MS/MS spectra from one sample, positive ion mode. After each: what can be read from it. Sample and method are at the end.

MsmsSpectrum(spectrum="S1", precMz=466.3278, charge="1+", ms2=[(466.327, 1438, "C23H49NO6P+ precursor"), (464.303, 1030), (463.303, 3076), (448.324, 474), (393.300, 345), (392.293, 717, "C20H43NO4P+"), (313.326, 873), (312.325, 2419, "C20H42NO+"), (295.319, 2469), (294.315, 10000, "C20H40N+"), (155.010, 777, "C3H8O5P+"), (133.085, 417)])
Call: Likely formula C23H48NO6P ([M+H]+, ion C23H49NO6P+). Class: Glycerophospholipids. Confidence 0.96. RT = 7.2 min.
Ranked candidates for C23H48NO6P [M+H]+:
- CCCCCCCCC=CCCCCCCCCNCCOP(=O)(O)OCC(O)CO (in silico): 9%
- none of these: 91%

MsmsSpectrum(spectrum="S2", precMz=552.4037, charge="1+", ms2=[(552.403, 3008, "C28H59NO7P+ precursor"), (549.357, 305), (369.332, 430), (258.108, 388), (185.075, 493), (184.073, 10000, "C5H15NO4P+"), (104.107, 2421, "C5H14NO+")])
Call: Fragments are those of a lysophosphatidylcholine. Mass fits LPC 20:0, C28H58NO7P, as [M+H]+. RT = 7.7 min

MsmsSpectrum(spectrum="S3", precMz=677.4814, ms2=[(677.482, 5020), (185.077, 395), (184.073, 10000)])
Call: No annotation. RT = 7.9 min

MsmsSpectrum(spectrum="S4", precMz=640.5892, charge="1+", ms2=[(640.589, 3823, "C39H78NO5+ precursor"), (312.296, 789), (311.293, 3213, "C20H39O2+"), (284.266, 1643), (283.262, 10000, "C18H35O2+"), (256.235, 580), (255.231, 4033, "C16H31O2+")])
Call: Ion formula probably C39H78NO5+. RT = 8.5 min

MsmsSpectrum(spectrum="S5", precMz=606.4510, charge="1+", ms2=[(606.450, 5073, "C32H65NO7P+ precursor"), (589.435, 345), (588.434, 596), (423.387, 686), (200.950, 345), (185.078, 1088), (184.073, 10000, "C5H15NO4P+"), (184.040, 432), (104.107, 2957, "C5H14NO+")])
Call: lysophosphatidylcholine; LPC 24:1; C32H64NO7P; [M+H]+. RT = 8.5 min

MsmsSpectrum(spectrum="S6", precMz=724.5284, charge="1+", ms2=[(724.521, 1792, "C41H75NO7P+ precursor"), (722.478, 1699), (721.980, 2554), (721.474, 2900), (666.485, 2111, "C38H69NO6P+"), (583.500, 1082), (542.485, 995), (364.260, 1479, "C18H39NO4P+"), (362.277, 730), (361.272, 4883, "C23H37O3+"), (361.238, 790), (339.288, 3118, "C21H39O3+"), (279.266, 2429), (185.075, 1022), (184.072, 10000, "C5H15NO4P+"), (164.008, 843), (121.100, 1300, "C9H13+"), (120.967, 995, "C2H2O4P+")])
Call: Ion formula C41H75NO7P+; adduct and structure open. Class: Glycerophospholipids. Confidence 0.97. RT = 8.5 min

MsmsSpectrum(spectrum="S7", precMz=702.5418, charge="1+", ms2=[(699.448, 396), (670.953, 423), (670.458, 614), (561.527, 482), (364.262, 459, "C25H34NO+"), (340.291, 1014), (339.289, 3848, "C21H39O3+"), (313.272, 776, "C19H37O3+"), (279.269, 529, "C19H35O+"), (226.950, 2180), (185.078, 347), (184.072, 10000, "C5H15NO4P+"), (158.964, 621), (135.112, 340), (95.085, 396), (86.098, 387)])
Call: Ion formula C39H77NO7P+; adduct and structure open. Class: Glycerophospholipids. Confidence 0.96. RT = 8.7 min

MsmsSpectrum(spectrum="S8", precMz=768.5888, charge="1+", ms2=[(768.585, 517, "C44H83NO7P+ precursor"), (766.520, 813), (766.021, 1112), (765.520, 1375), (629.546, 301), (226.951, 377), (185.075, 565), (184.072, 10000, "C5H15NO4P+")])
Call: Lipid: PC O-36:4 (C44H82NO7P, [M+H]+). RT = 8.8 min

MsmsSpectrum(spectrum="S9", precMz=401.3413, charge="1+", ms2=[(401.342, 10000, "C27H45O2+ precursor"), (384.333, 928), (383.329, 2878, "C27H43O+"), (365.320, 1398, "C27H41+"), (229.158, 661, "C16H21O+"), (175.111, 1881, "C12H15O+"), (161.097, 804), (159.116, 1144, "C12H15+"), (157.102, 1044, "C12H13+"), (149.096, 656, "C10H13O+"), (147.116, 1222, "C11H15+"), (145.101, 762, "C11H13+"), (135.116, 762, "C10H15+"), (121.101, 812, "C9H13+"), (109.100, 1121, "C8H13+"), (107.086, 727, "C8H11+"), (95.086, 1820, "C7H11+"), (81.071, 1134)])
Call: Likely formula C27H44O2 ([M+H]+, ion C27H45O2+). Class: Steroids and steroid derivatives. Confidence 0.88. RT = 8.9 min.
Ranked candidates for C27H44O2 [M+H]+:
- 7-Oxocholesterol, CC(C)CCCC(C)C1CCC2C3C(=O)C=C4CC(O)CCC4(C)C3CCC12C: 6%
- CC(C)CCCC(C)C1CC(O)C2C3CC=C4CC(=O)CCC4(C)C3CCC12C: 4%
- none of these: 90%

MsmsSpectrum(spectrum="S10", precMz=806.5699, charge="1+", ms2=[(806.568, 905, "C46H81NO8P+ precursor"), (750.518, 360), (749.512, 708, "C43H74O8P+"), (747.490, 356), (626.518, 302), (625.519, 629, "C41H69O4+"), (623.502, 563), (603.534, 409, "C39H71O4+"), (185.076, 408), (184.072, 10000, "C5H15NO4P+"), (146.981, 1718)])
Call: Likely formula C46H80NO8P ([M+H]+, ion C46H81NO8P+). Class: Glycerophospholipids. Confidence 0.94. RT = 9.0 min

MsmsSpectrum(spectrum="S11", precMz=723.5419, charge="1+", ms2=[(723.541, 6509, "C39H77N2NaO6P+ precursor"), (699.141, 494), (698.123, 865), (666.476, 743), (665.473, 4680), (664.469, 9644, "C36H68NNaO6P+"), (542.479, 690), (541.480, 4255), (540.475, 10000), (361.274, 670), (339.294, 1340), (337.264, 460), (226.949, 504), (184.073, 3120), (164.008, 553, "C2H8NNaO4P+"), (146.981, 2642, "C2H5NaO4P+"), (135.114, 484), (86.097, 690, "C5H12N+")])
Call: Likely formula C39H77N2O6P ([M+Na]+, ion C39H77N2NaO6P+). Class: Sphingolipids. Confidence 0.97. RT = 9.3 min

MsmsSpectrum(spectrum="S12", precMz=782.5679, charge="1+", ms2=[(782.570, 1903, "C42H82NNaO8P+ precursor"), (780.543, 317), (780.036, 491), (779.535, 765), (724.497, 482), (723.495, 760, "C39H73NaO8P+"), (600.503, 372), (599.501, 583), (577.519, 400), (185.076, 681), (184.072, 10000), (146.980, 1208)])
Call: Ion formula C42H82NNaO8P+; adduct and structure open. Class: Glycerophospholipids. Confidence 0.97. RT = 9.3 min

MsmsSpectrum(spectrum="S13", precMz=608.4641, charge="1+", ms2=[(608.466, 4236, "C32H67NO7P+ precursor"), (606.396, 323), (606.076, 1204), (605.735, 1283), (605.400, 1558), (590.461, 489), (283.262, 579, "C18H35O2+"), (258.109, 427, "C8H21NO6P+"), (200.951, 407), (185.074, 713), (184.072, 10000, "C5H15NO4P+"), (125.000, 400, "C2H6O4P+"), (104.107, 3030, "C5H14NO+"), (86.096, 475, "C5H12N+")])
Call: [M+H]+ of LPC 24:0, C32H66NO7P (rule-based lipid annotation). RT = 9.3 min

MsmsSpectrum(spectrum="S14", precMz=760.5858, charge="1+", ms2=[(760.586, 851, "C42H83NO8P+ precursor"), (758.530, 671), (758.024, 1208), (757.524, 1616), (698.480, 366), (185.075, 602), (184.072, 10000, "C5H15NO4P+"), (146.981, 582)])
Call: [M+H]+ of PC 34:1, C42H82NO8P. Confidence 0.97. RT = 9.4 min

MsmsSpectrum(spectrum="S15", precMz=340.3569, charge="1+", ms2=[(340.357, 10000, "C22H46NO+ precursor"), (338.342, 398), (184.074, 126), (88.076, 1449, "C4H10NO+")])
Call: Likely formula C22H45NO ([M+H]+, ion C22H46NO+). Confidence 0.98. RT = 9.4 min.
Ranked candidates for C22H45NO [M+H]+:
- N-octadecylbutanamide, CCCCCCCCCCCCCCCCCCNC(=O)CCC: 11%
- 4-octadecylmorpholine, CCCCCCCCCCCCCCCCCCN1CCOCC1: 6%
- 2-methyl-N-octadecylpropanamide, CCCCCCCCCCCCCCCCCCNC(=O)C(C)C: 3%
- none of these: 80%

MsmsSpectrum(spectrum="S16", precMz=700.5712, charge="1+", ms2=[(697.800, 675), (697.463, 526), (682.557, 607, "C40H76NO7+"), (521.514, 860), (520.504, 1696), (502.492, 518), (490.499, 543, "C33H64NO+"), (430.916, 438), (362.921, 667), (283.283, 511), (282.278, 2162, "C18H36NO+"), (265.270, 2556), (264.268, 10000, "C18H34N+"), (253.270, 446), (252.269, 1001), (226.950, 5239), (184.074, 2517), (158.964, 1523)])
Call: Head-group and chain ions give hexosylceramide: HexCer 18:1;O2/16:0, C40H77NO8, [M+H]+. RT = 9.9 min

MsmsSpectrum(spectrum="S17", precMz=764.5248, charge="1+", ms2=[(762.504, 446), (761.586, 736), (761.509, 584), (761.180, 547), (625.508, 866), (624.509, 4492), (623.504, 10000, "C41H67O4+"), (239.237, 663, "C16H31O+"), (226.948, 1897), (216.922, 565), (201.164, 574, "C15H21+"), (185.076, 1279), (184.072, 6606, "C5H15NO4P+"), (164.009, 509), (158.965, 723), (120.966, 614), (91.053, 452, "C7H7+"), (90.976, 525)])
Call: Ion formula C43H75NO8P+; adduct and structure open. Class: Glycerophospholipids. Confidence 0.99. RT = 10.2 min

MsmsSpectrum(spectrum="S18", precMz=538.5200, charge="1+", ms2=[(283.279, 396), (282.279, 1881, "C18H36NO+"), (265.961, 345), (265.272, 2075), (264.268, 10000, "C18H34N+"), (252.268, 1216, "C17H34N+"), (129.986, 801)])
Call: Head-group and chain ions give ceramide: Cer 18:1;O2/16:0, C34H67NO3, [M+H]+. RT = 10.9 min

MsmsSpectrum(spectrum="S19", precMz=663.4556, charge="1+", ms2=[(663.458, 1451, "C42H64O4P+ precursor"), (609.407, 484), (608.393, 1602), (607.394, 4656), (553.335, 496), (552.333, 3013), (551.330, 7788, "C34H48O4P+"), (497.271, 646), (496.269, 2798), (495.266, 10000, "C30H40O4P+"), (440.204, 704), (439.205, 3684), (383.140, 841, "C22H24O4P+"), (226.950, 575)])
Call: Putatively Tris(2,4-di-tert-butylphenyl)phosphate (C42H63O4P, [M+H]+): CC(C)(C)c1ccc(OP(=O)(Oc2ccc(C(C)(C)C)cc2C(C)(C)C)Oc2ccc(C(C)(C)C)cc2C(C)(C)C)c(C(C)(C)C)c1. Compound class: Organic acids and derivatives > Organic phosphoric acids and derivatives. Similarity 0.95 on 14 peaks. RT = 11.4 min

MsmsSpectrum(spectrum="S20", precMz=668.6204, charge="1+", ms2=[(668.621, 4951, "C41H82NO5+ precursor"), (312.297, 1932), (311.294, 10000, "C20H39O2+"), (284.266, 2028), (283.262, 9888, "C18H35O2+"), (226.950, 641), (158.964, 334)])
Call: Ion formula probably C41H82NO5+. RT = 12.1 min

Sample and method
Organism: Mus musculus
Instrument: impact
Preparation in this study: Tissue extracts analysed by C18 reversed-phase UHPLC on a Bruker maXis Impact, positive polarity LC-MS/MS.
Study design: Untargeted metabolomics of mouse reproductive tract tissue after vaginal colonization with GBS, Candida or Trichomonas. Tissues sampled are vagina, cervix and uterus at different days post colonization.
Sample metadata: treatment: Candida colonization; method: C18 RP-UHPLC positive maXis Impact; material: cervix
Tags: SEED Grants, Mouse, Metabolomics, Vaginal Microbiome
